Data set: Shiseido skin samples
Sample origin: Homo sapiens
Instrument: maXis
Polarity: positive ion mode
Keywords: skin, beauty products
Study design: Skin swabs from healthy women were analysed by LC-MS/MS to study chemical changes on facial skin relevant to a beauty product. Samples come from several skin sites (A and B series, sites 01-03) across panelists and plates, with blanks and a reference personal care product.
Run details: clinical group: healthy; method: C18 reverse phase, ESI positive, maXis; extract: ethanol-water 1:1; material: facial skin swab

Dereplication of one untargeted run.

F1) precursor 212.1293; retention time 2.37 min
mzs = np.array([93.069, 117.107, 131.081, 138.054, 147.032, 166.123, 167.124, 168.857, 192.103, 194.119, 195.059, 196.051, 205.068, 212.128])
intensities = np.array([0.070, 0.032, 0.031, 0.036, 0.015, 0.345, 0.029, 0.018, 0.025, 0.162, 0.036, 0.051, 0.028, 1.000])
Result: Composition C11H18NO3+; not identified further. Confidence 0.92.
Ranked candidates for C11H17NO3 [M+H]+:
CC12CCC(C(=O)O)(CC1=NO)C2(C)C: 13%
CC1C(O)C=C2C(C(=O)O)CN(C)CC21 (in silico): 3%
not listed: 84%
Peak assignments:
93.069 C7H9+
138.054 C7H8NO2+ loss of C4H10O
166.123 C10H16NO+ loss of CH2O2
194.119 C11H16NO2+ loss of H2O
212.128 C11H18NO3+ (precursor)

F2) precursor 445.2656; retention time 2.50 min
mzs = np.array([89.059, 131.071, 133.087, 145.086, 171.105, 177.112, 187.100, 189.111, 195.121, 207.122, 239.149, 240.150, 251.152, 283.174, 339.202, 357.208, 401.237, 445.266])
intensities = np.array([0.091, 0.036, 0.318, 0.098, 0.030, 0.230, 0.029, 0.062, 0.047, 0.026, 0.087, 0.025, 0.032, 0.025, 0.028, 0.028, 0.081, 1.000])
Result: Composition C19H41O11+; not identified further. Confidence 0.94.
Peak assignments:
89.059 C4H9O2+
131.071 C6H11O3+
133.087 C6H13O3+
145.086 C7H13O3+
177.112 C8H17O4+
189.111 C9H17O4+
195.121 C8H19O5+
207.122 C9H19O5+
239.149 C10H23O6+
251.152 C11H23O6+
283.174 C12H27O7+
339.202 C15H31O8+
357.208 C15H33O9+ loss of C4H8O2
401.237 C17H37O10+ loss of C2H4O
445.266 C19H41O11+ (precursor)

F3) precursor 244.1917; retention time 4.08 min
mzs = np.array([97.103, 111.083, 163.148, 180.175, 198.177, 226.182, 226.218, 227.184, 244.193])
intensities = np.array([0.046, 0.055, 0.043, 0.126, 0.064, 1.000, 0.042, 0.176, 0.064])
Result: Likely formula C13H25NO3 ([M+H]+, ion C13H26NO3+). Confidence 0.97.
Peak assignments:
97.103 C7H13+
163.148 C12H19+ loss of CH7NO3
180.175 C12H22N+ loss of CH2O2 + H2O
226.182 C13H24NO2+ loss of H2O
244.193 C13H26NO3+ (precursor)
